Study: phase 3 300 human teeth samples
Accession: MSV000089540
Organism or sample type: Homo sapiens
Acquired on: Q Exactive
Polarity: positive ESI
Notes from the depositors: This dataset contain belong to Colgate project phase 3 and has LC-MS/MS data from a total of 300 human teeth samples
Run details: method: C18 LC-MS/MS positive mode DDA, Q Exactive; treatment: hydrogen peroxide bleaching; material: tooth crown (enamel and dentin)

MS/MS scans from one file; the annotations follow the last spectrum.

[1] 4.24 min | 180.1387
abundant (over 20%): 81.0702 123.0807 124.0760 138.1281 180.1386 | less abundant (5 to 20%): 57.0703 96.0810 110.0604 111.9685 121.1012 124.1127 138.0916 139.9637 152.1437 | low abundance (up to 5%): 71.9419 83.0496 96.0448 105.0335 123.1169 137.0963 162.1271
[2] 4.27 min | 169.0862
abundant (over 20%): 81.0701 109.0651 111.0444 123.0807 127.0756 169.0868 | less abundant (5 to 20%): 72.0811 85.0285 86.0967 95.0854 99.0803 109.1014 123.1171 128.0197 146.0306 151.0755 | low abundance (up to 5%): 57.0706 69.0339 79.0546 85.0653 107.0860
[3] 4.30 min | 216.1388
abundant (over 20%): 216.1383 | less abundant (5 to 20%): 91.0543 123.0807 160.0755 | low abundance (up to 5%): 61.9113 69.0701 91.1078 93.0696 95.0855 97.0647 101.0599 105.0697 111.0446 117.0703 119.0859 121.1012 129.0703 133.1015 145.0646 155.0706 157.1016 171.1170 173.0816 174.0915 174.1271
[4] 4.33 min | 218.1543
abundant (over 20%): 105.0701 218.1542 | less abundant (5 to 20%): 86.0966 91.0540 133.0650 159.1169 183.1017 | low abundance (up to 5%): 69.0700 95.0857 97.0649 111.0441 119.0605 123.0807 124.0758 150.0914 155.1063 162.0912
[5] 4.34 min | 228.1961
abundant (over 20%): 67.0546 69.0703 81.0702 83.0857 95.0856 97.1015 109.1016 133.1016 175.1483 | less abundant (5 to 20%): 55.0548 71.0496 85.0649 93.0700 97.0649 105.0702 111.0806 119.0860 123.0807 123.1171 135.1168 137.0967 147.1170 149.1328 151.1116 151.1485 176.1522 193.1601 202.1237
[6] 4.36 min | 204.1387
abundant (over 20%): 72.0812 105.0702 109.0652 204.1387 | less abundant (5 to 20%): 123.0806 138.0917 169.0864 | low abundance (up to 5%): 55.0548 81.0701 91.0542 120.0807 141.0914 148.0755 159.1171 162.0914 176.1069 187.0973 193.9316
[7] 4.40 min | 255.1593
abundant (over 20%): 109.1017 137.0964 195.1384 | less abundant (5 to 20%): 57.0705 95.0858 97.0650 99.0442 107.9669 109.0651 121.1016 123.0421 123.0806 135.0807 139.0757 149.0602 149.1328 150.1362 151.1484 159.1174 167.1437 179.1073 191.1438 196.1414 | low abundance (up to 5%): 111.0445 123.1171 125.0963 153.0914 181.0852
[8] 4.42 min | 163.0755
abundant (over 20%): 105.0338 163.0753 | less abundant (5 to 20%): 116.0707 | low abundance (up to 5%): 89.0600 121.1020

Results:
1 (180.1387): Ion formula C11H18NO+; adduct and structure open.
Annotated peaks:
  m/z 57.0703 C4H9+
  m/z 81.0702 C6H9+ (C5H9NO lost)
  m/z 83.0496 C5H7O+ (C6H11N lost)
  m/z 96.0448 C5H6NO+ (C6H12 lost)
  m/z 96.0810 C6H10N+ (C5H8O lost)
  m/z 110.0604 C6H8NO+ (C5H10 lost)
  m/z 121.1012 C9H13+ (C2H5NO lost)
  m/z 123.0807 C8H11O+ (C3H7N lost)
  m/z 123.1169 C9H15+ (C2H3NO lost)
  m/z 124.0760 C7H10NO+ (C4H8 lost)
  m/z 124.1127 C8H14N+ (C3H4O lost)
  m/z 137.0963 C9H13O+ (C2H5N lost)
  m/z 138.0916 C8H12NO+ (C3H6 lost)
  m/z 138.1281 C9H16N+ (C2H2O lost)
  m/z 152.1437 C10H18N+ (CO lost)
  m/z 162.1271 C11H16N+ (H2O lost)
  m/z 180.1386 C11H18NO+ (precursor)
2 (169.0862): Ion formula C9H13O3+; adduct and structure open.
Annotated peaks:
  m/z 69.0339 C4H5O+
  m/z 79.0546 C6H7+ (C3H6O3 lost)
  m/z 81.0701 C6H9+ (C3H4O3 lost)
  m/z 85.0285 C4H5O2+ (C5H8O lost)
  m/z 85.0653 C5H9O+ (C4H4O2 lost)
  m/z 95.0854 C7H11+ (C2H2O3 lost)
  m/z 99.0803 C6H11O+ (C3H2O2 lost)
  m/z 107.0860 C8H11+ (CH2O3 lost)
  m/z 109.0651 C7H9O+ (C2H4O2 lost)
  m/z 111.0444 C6H7O2+ (C3H6O lost)
  m/z 123.0807 C8H11O+ (CH2O2 lost)
  m/z 127.0756 C7H11O2+ (C2H2O lost)
  m/z 151.0755 C9H11O2+ (H2O lost)
  m/z 169.0868 C9H13O3+ (precursor)
3 (216.1388): Ion formula C14H18NO+; adduct and structure open.
Annotated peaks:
  m/z 69.0701 C5H9+
  m/z 91.0543 C7H7+
  m/z 93.0696 C7H9+
  m/z 95.0855 C7H11+
  m/z 97.0647 C6H9O+
  m/z 105.0697 C8H9+
  m/z 117.0703 C9H9+ (C5H9NO lost)
  m/z 119.0859 C9H11+ (C5H7NO lost)
  m/z 121.1012 C9H13+ (C5H5NO lost)
  m/z 123.0807 C8H11O+ (C6H7N lost)
  m/z 129.0703 C10H9+ (C4H9NO lost)
  m/z 133.1015 C10H13+ (C4H5NO lost)
  m/z 145.0646 C10H9O+ (C4H9N lost)
  m/z 157.1016 C12H13+ (C2H5NO lost)
  m/z 160.0755 C10H10NO+ (C4H8 lost)
  m/z 171.1170 C13H15+ (CH3NO lost)
  m/z 174.0915 C11H12NO+ (C3H6 lost)
  m/z 216.1383 C14H18NO+ (precursor)
4 (218.1543): Ion formula C14H20NO+; adduct and structure open.
Annotated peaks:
  m/z 69.0700 C5H9+
  m/z 86.0966 C5H12N+
  m/z 91.0540 C7H7+
  m/z 95.0857 C7H11+
  m/z 97.0649 C6H9O+
  m/z 105.0701 C8H9+
  m/z 123.0807 C8H11O+ (C6H9N lost)
  m/z 124.0758 C7H10NO+ (C7H10 lost)
  m/z 133.0650 C9H9O+ (C5H11N lost)
  m/z 150.0914 C9H12NO+ (C5H8 lost)
  m/z 159.1169 C12H15+ (C2H5NO lost)
  m/z 162.0912 C10H12NO+ (C4H8 lost)
  m/z 218.1542 C14H20NO+ (precursor)
5 (228.1961): Ion formula C13H26NO2+; adduct and structure open. Class: Fatty Acyls.
Annotated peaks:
  m/z 55.0548 C4H7+
  m/z 67.0546 C5H7+
  m/z 69.0703 C5H9+
  m/z 71.0496 C4H7O+
  m/z 81.0702 C6H9+
  m/z 83.0857 C6H11+
  m/z 85.0649 C5H9O+
  m/z 93.0700 C7H9+
  m/z 95.0856 C7H11+
  m/z 97.0649 C6H9O+
  m/z 97.1015 C7H13+
  m/z 105.0702 C8H9+
  m/z 109.1016 C8H13+
  m/z 111.0806 C7H11O+
  m/z 119.0860 C9H11+
  m/z 123.0807 C8H11O+
  m/z 123.1171 C9H15+
  m/z 133.1016 C10H13+ (C3H13NO2 lost)
  m/z 135.1168 C10H15+ (C3H11NO2 lost)
  m/z 147.1170 C11H15+ (C2H11NO2 lost)
  m/z 149.1328 C11H17+ (C2H9NO2 lost)
  m/z 151.1116 C10H15O+ (C3H11NO lost)
  m/z 151.1485 C11H19+ (C2H7NO2 lost)
  m/z 175.1483 C13H19+ (2 H2O + NH3 lost)
6 (204.1387): Ion formula C13H18NO+; adduct and structure open.
Annotated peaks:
  m/z 55.0548 C4H7+
  m/z 72.0812 C4H10N+
  m/z 81.0701 C6H9+
  m/z 91.0542 C7H7+
  m/z 105.0702 C8H9+ (C5H9NO lost)
  m/z 109.0652 C7H9O+ (C6H9N lost)
  m/z 120.0807 C8H10N+ (C5H8O lost)
  m/z 123.0806 C8H11O+ (C5H7N lost)
  m/z 138.0917 C8H12NO+ (C5H6 lost)
  m/z 148.0755 C9H10NO+ (C4H8 lost)
  m/z 159.1171 C12H15+ (CH3NO lost)
  m/z 162.0914 C10H12NO+ (C3H6 lost)
  m/z 204.1387 C13H18NO+ (precursor)
7 (255.1593): C14H23O4+; most likely C14H22O4 as [M+H]+. No structure assigned.
Annotated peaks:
  m/z 57.0705 C4H9+
  m/z 95.0858 C7H11+
  m/z 97.0650 C6H9O+
  m/z 99.0442 C5H7O2+
  m/z 109.0651 C7H9O+
  m/z 109.1017 C8H13+
  m/z 121.1016 C9H13+
  m/z 123.0806 C8H11O+
  m/z 123.1171 C9H15+
  m/z 125.0963 C8H13O+
  m/z 135.0807 C9H11O+
  m/z 137.0964 C9H13O+
  m/z 139.0757 C8H11O2+
  m/z 149.1328 C11H17+
  m/z 151.1484 C11H19+
  m/z 153.0914 C9H13O2+
  m/z 159.1174 C12H15+ (C2H8O4 lost)
  m/z 167.1437 C11H19O+ (C3H4O3 lost)
  m/z 179.1073 C11H15O2+ (C3H8O2 lost)
  m/z 191.1438 C13H19O+ (CH2O2 + H2O lost)
  m/z 195.1384 C12H19O2+ (C2H4O2 lost)
8 (163.0755): C10H11O2+; most likely C10H10O2 as [M+H]+. No structure assigned.
Annotated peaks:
  m/z 105.0338 C7H5O+ (C3H6O lost)
  m/z 163.0753 C10H11O2+ (precursor)
Possible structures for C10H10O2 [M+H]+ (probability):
  Allyl benzoate, C=CCOC(=O)c1ccccc1 (25%)
  Benzoylacetone, CC(=O)CC(=O)c1ccccc1 (8%)
  1-(7-methoxycyclohepta-1,3,4,6-tetraen-1-yl)ethanone, COC1=CC=C=CC=C1C(C)=O (6%)
  not listed (61%)
